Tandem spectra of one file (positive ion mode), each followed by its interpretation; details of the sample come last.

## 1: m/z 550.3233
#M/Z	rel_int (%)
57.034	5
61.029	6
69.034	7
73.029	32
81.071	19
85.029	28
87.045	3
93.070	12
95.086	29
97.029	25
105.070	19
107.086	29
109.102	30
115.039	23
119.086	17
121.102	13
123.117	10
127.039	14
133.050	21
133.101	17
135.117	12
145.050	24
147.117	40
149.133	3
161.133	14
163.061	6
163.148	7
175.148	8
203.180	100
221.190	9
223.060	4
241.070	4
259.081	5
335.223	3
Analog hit: a known compound | CC(O)C=CC1C(C)CC(OC2OC(COC3OCC(O)(CO)C3O)C(O)C(O)C2O)CC1(C)C | [M+NH4]+ | delta +26.0157 | +C2H2. (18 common, 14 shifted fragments) That gives C26H44O11 ([M+NH4]+). The link is tentative. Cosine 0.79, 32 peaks. Retention 5.5 min.
Assigned peaks: 57.034 C3H5O+; 69.034 C4H5O+; 81.071 C6H9+; 85.029 C4H5O2+; 87.045 C4H7O2+; 93.070 C7H9+; 95.086 C7H11+; 97.029 C5H5O2+; 105.070 C8H9+; 107.086 C8H11+; 109.102 C8H13+; 115.039 C5H7O3+; 119.086 C9H11+; 121.102 C9H13+; 123.117 C9H15+; 127.039 C6H7O3+; 133.050 C5H9O4+; 133.101 C10H13+; 135.117 C10H15+; 145.050 C6H9O4+; 147.117 C11H15+; 149.133 C11H17+; 161.133 C12H17+; 163.061 C6H11O5+; 163.148 C12H19+; 203.180 C15H23+

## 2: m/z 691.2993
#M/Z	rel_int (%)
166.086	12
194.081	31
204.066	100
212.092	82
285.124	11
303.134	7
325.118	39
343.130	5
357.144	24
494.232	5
No annotation. Retention 5.5 min.

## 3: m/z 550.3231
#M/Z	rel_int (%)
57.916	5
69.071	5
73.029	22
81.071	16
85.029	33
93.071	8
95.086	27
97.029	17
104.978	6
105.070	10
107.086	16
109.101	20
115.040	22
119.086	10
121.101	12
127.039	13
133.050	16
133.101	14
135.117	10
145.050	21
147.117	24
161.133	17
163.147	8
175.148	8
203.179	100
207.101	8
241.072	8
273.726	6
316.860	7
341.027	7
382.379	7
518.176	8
C26H48NO11+; most likely C26H44O11 as [M+NH4]+. No structure assigned. Class: Prenol lipids. Estimated probability 0.97. Retention 5.5 min.
Assigned peaks: 73.029 C3H5O2+; 81.071 C6H9+; 85.029 C4H5O2+; 93.071 C7H9+; 95.086 C7H11+; 97.029 C5H5O2+; 105.070 C8H9+; 107.086 C8H11+; 109.101 C8H13+; 115.040 C5H7O3+; 119.086 C9H11+; 121.101 C9H13+; 127.039 C6H7O3+; 133.050 C5H9O4+; 133.101 C10H13+; 135.117 C10H15+; 145.050 C6H9O4+; 147.117 C11H15+; 161.133 C12H17+; 175.148 C13H19+; 203.179 C15H23+; 241.072 C11H13O6+

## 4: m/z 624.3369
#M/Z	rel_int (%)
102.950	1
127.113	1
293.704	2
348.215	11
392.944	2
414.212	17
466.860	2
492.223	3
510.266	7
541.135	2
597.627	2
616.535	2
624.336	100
Not annotated. Retention 5.5 min.

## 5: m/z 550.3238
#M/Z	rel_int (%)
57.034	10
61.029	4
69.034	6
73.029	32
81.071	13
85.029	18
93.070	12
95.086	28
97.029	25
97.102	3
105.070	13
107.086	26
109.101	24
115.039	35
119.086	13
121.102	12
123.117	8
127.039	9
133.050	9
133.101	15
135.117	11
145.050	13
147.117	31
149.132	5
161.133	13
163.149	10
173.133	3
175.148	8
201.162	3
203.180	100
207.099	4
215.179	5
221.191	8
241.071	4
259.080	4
C26H48NO11+; most likely C26H44O11 as [M+NH4]+. No structure assigned. Estimated probability 0.95. Retention 5.5 min.
Assigned peaks: 57.034 C3H5O+; 69.034 C4H5O+; 73.029 C3H5O2+; 81.071 C6H9+; 85.029 C4H5O2+; 93.070 C7H9+; 95.086 C7H11+; 97.029 C5H5O2+; 105.070 C8H9+; 107.086 C8H11+; 109.101 C8H13+; 115.039 C5H7O3+; 119.086 C9H11+; 121.102 C9H13+; 123.117 C9H15+; 127.039 C6H7O3+; 133.050 C5H9O4+; 133.101 C10H13+; 135.117 C10H15+; 145.050 C6H9O4+; 147.117 C11H15+; 149.132 C11H17+; 161.133 C12H17+; 163.149 C12H19+; 175.148 C13H19+; 203.180 C15H23+; 215.179 C16H23+; 221.191 C15H25O+

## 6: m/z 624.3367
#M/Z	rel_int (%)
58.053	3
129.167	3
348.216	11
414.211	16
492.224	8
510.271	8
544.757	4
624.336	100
Unassigned. Retention 5.5 min.

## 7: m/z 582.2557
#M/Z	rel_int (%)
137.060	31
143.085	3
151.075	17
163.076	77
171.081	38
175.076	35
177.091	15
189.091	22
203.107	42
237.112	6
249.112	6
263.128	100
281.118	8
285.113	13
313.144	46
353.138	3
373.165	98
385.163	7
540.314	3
C28H40NO12+; most likely C28H36O12 as [M+NH4]+. No structure assigned. Estimated probability 0.98. Retention 5.6 min.
Assigned peaks: 137.060 C8H9O2+; 151.075 C9H11O2+; 163.076 C10H11O2+; 171.081 C12H11O+; 175.076 C11H11O2+; 177.091 C11H13O2+; 189.091 C12H13O2+; 203.107 C13H15O2+; 237.112 C13H17O4+; 263.128 C15H19O4+; 281.118 C18H17O3+; 285.113 C17H17O4+; 313.144 C19H21O4+
Ranked candidates for C28H36O12 [M+NH4]+: COc1cc(C2Oc3c(OC)cc(CCCOC(C)=O)cc3C2COC2OC(CO)C(O)C(O)C2O)ccc1O (15%); not listed (85%)

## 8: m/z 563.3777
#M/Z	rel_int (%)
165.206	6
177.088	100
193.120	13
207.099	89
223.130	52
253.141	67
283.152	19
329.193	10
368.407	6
No confident match or formula. Retention 5.7 min.

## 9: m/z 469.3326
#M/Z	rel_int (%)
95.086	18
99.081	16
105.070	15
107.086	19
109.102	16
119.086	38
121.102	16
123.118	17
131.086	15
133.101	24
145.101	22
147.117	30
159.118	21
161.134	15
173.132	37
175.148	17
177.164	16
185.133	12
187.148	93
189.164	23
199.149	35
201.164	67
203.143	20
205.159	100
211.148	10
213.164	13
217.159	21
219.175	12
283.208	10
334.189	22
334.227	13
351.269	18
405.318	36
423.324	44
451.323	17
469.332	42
Composition C30H45O4+; not identified further. Class: Prenol lipids. Estimated probability 1.00. Retention 5.8 min.
Assigned peaks: 95.086 C7H11+; 99.081 C6H11O+; 105.070 C8H9+; 107.086 C8H11+; 109.102 C8H13+; 119.086 C9H11+; 121.102 C9H13+; 123.118 C9H15+; 131.086 C10H11+; 133.101 C10H13+; 145.101 C11H13+; 147.117 C11H15+; 159.118 C12H15+; 161.134 C12H17+; 173.132 C13H17+; 175.148 C13H19+; 177.164 C13H21+; 185.133 C14H17+; 187.148 C14H19+; 189.164 C14H21+; 199.149 C15H19+; 201.164 C15H21+; 203.143 C14H19O+; 205.159 C14H21O+; 213.164 C16H21+; 217.159 C15H21O+; 219.175 C15H23O+; 351.269 C25H35O+; 405.318 C29H41O+ (CH2O2 + H2O lost); 451.323 C30H43O3+ (H2O lost); 469.332 C30H45O4+ (precursor)

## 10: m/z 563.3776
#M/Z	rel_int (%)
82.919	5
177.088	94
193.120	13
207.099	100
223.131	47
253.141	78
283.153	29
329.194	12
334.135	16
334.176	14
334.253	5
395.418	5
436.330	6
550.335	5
Unknown. Retention 5.8 min.

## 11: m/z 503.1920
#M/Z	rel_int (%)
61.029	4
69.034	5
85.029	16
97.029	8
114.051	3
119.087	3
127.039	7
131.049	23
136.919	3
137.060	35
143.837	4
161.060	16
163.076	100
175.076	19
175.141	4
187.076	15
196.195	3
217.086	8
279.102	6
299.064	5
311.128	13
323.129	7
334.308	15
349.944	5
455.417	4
Composition C26H31O10+; not identified further. Estimated probability 0.99. Retention 6.2 min.
Assigned peaks: 61.029 C2H5O2+; 69.034 C4H5O+; 85.029 C4H5O2+; 97.029 C5H5O2+; 127.039 C6H7O3+; 131.049 C9H7O+; 137.060 C8H9O2+; 161.060 C10H9O2+; 163.076 C10H11O2+; 175.076 C11H11O2+; 187.076 C12H11O2+; 217.086 C13H13O3+; 279.102 C18H15O3+; 323.129 C20H19O4+

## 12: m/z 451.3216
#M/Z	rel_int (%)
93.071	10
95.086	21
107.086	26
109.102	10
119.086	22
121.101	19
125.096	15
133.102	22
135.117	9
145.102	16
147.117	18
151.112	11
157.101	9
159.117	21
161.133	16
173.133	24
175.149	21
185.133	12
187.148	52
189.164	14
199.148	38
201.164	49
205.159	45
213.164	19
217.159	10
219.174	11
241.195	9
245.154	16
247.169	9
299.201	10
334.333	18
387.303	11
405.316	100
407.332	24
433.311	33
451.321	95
Composition C30H43O3+; not identified further. Class: Prenol lipids. Estimated probability 1.00. Retention 6.6 min.
Assigned peaks: 93.071 C7H9+; 95.086 C7H11+; 107.086 C8H11+; 109.102 C8H13+; 119.086 C9H11+; 121.101 C9H13+; 125.096 C8H13O+; 133.102 C10H13+; 135.117 C10H15+; 145.102 C11H13+; 147.117 C11H15+; 151.112 C10H15O+; 157.101 C12H13+; 159.117 C12H15+; 161.133 C12H17+; 173.133 C13H17+; 175.149 C13H19+; 185.133 C14H17+; 187.148 C14H19+; 189.164 C14H21+; 199.148 C15H19+; 201.164 C15H21+; 205.159 C14H21O+; 213.164 C16H21+; 217.159 C15H21O+; 219.174 C15H23O+; 245.154 C16H21O2+; 299.201 C20H27O2+; 405.316 C29H41O+ (CH2O2 lost); 407.332 C29H43O+ (CO2 lost); 433.311 C30H41O2+ (H2O lost); 451.321 C30H43O3+ (precursor)

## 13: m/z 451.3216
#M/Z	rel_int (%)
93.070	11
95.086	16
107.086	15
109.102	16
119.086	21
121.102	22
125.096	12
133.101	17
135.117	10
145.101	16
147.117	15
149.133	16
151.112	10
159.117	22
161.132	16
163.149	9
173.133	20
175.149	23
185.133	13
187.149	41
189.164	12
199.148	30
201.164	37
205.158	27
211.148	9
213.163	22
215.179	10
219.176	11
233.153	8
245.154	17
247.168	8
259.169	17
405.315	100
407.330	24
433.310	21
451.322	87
Composition C30H43O3+; not identified further. Class: Prenol lipids. Estimated probability 1.00. Retention 6.6 min.
Assigned peaks: 93.070 C7H9+; 95.086 C7H11+; 107.086 C8H11+; 109.102 C8H13+; 119.086 C9H11+; 121.102 C9H13+; 125.096 C8H13O+; 133.101 C10H13+; 135.117 C10H15+; 145.101 C11H13+; 147.117 C11H15+; 149.133 C11H17+; 151.112 C10H15O+; 159.117 C12H15+; 161.132 C12H17+; 163.149 C12H19+; 173.133 C13H17+; 175.149 C13H19+; 185.133 C14H17+; 187.149 C14H19+; 189.164 C14H21+; 199.148 C15H19+; 201.164 C15H21+; 211.148 C16H19+; 245.154 C16H21O2+; 259.169 C17H23O2+; 405.315 C29H41O+ (CH2O2 lost); 451.322 C30H43O3+ (precursor)

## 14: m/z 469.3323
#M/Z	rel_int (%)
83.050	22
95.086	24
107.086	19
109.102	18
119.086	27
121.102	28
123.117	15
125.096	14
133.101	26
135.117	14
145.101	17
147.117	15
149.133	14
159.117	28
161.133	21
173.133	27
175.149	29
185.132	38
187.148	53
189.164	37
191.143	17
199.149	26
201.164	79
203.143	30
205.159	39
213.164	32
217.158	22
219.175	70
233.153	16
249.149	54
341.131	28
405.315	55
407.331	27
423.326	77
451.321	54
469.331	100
Composition C30H45O4+; not identified further. Class: Prenol lipids. Estimated probability 1.00. Retention 6.6 min.
Assigned peaks: 83.050 C5H7O+; 95.086 C7H11+; 107.086 C8H11+; 109.102 C8H13+; 119.086 C9H11+; 121.102 C9H13+; 123.117 C9H15+; 125.096 C8H13O+; 133.101 C10H13+; 135.117 C10H15+; 145.101 C11H13+; 147.117 C11H15+; 149.133 C11H17+; 159.117 C12H15+; 161.133 C12H17+; 173.133 C13H17+; 175.149 C13H19+; 185.132 C14H17+; 187.148 C14H19+; 189.164 C14H21+; 191.143 C13H19O+; 199.149 C15H19+; 201.164 C15H21+; 203.143 C14H19O+; 205.159 C14H21O+; 213.164 C16H21+; 217.158 C15H21O+; 219.175 C15H23O+; 233.153 C15H21O2+; 249.149 C15H21O3+; 407.331 C29H43O+ (CH2O3 lost); 423.326 C29H43O2+ (CH2O2 lost); 469.331 C30H45O4+ (precursor)

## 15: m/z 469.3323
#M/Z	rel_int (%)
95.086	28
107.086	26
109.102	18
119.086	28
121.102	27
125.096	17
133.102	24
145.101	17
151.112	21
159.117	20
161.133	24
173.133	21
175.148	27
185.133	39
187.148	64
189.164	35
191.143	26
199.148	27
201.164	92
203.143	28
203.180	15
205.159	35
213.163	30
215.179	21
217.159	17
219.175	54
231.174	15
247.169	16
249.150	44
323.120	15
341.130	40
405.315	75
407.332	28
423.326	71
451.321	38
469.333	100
Composition C30H45O4+; not identified further. Class: Prenol lipids. Estimated probability 1.00. Retention 6.6 min.
Assigned peaks: 95.086 C7H11+; 107.086 C8H11+; 109.102 C8H13+; 119.086 C9H11+; 121.102 C9H13+; 125.096 C8H13O+; 133.102 C10H13+; 145.101 C11H13+; 151.112 C10H15O+; 159.117 C12H15+; 161.133 C12H17+; 173.133 C13H17+; 175.148 C13H19+; 185.133 C14H17+; 187.148 C14H19+; 189.164 C14H21+; 191.143 C13H19O+; 199.148 C15H19+; 201.164 C15H21+; 203.143 C14H19O+; 203.180 C15H23+; 205.159 C14H21O+; 215.179 C16H23+; 217.159 C15H21O+; 219.175 C15H23O+; 231.174 C16H23O+; 247.169 C16H23O2+; 249.150 C15H21O3+; 405.315 C29H41O+ (CH2O2 + H2O lost); 407.332 C29H43O+ (CH2O3 lost); 451.321 C30H43O3+ (H2O lost); 469.333 C30H45O4+ (precursor)

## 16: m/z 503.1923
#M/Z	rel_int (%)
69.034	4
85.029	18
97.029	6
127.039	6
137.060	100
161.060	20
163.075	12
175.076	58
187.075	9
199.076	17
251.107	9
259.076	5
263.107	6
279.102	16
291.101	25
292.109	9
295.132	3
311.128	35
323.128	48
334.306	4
Composition C26H31O10+; not identified further. Estimated probability 1.00. Retention 6.7 min.
Assigned peaks: 85.029 C4H5O2+; 97.029 C5H5O2+; 127.039 C6H7O3+; 137.060 C8H9O2+; 161.060 C10H9O2+; 163.075 C10H11O2+; 175.076 C11H11O2+; 187.075 C12H11O2+; 199.076 C13H11O2+; 251.107 C17H15O2+; 259.076 C18H11O2+; 263.107 C18H15O2+; 279.102 C18H15O3+; 311.128 C19H19O4+

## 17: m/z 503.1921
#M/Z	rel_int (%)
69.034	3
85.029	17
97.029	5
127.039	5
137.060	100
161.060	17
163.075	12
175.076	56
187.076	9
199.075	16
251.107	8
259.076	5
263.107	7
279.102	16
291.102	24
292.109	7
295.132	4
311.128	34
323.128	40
Composition C26H31O10+; not identified further. Estimated probability 1.00. Retention 6.7 min.
Assigned peaks: 85.029 C4H5O2+; 97.029 C5H5O2+; 127.039 C6H7O3+; 137.060 C8H9O2+; 161.060 C10H9O2+; 163.075 C10H11O2+; 175.076 C11H11O2+; 187.076 C12H11O2+; 199.075 C13H11O2+; 251.107 C17H15O2+; 259.076 C18H11O2+; 263.107 C18H15O2+; 279.102 C18H15O3+; 291.102 C19H15O3+; 311.128 C19H19O4+; 323.128 C20H19O4+

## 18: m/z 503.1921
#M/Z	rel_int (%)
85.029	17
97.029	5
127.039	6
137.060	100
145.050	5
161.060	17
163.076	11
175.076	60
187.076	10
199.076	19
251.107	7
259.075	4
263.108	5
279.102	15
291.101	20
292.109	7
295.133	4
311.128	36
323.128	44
Composition C26H31O10+; not identified further. Estimated probability 1.00. Retention 6.7 min.
Assigned peaks: 85.029 C4H5O2+; 97.029 C5H5O2+; 127.039 C6H7O3+; 137.060 C8H9O2+; 145.050 C6H9O4+; 161.060 C10H9O2+; 163.076 C10H11O2+; 175.076 C11H11O2+; 187.076 C12H11O2+; 199.076 C13H11O2+; 251.107 C17H15O2+; 263.108 C18H15O2+

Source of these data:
Sample origin: Oenothera biennis
Acquired on: Orbitrap Fusion
Setting: botanical garden, adult live plants
Material: leaf
Dataset: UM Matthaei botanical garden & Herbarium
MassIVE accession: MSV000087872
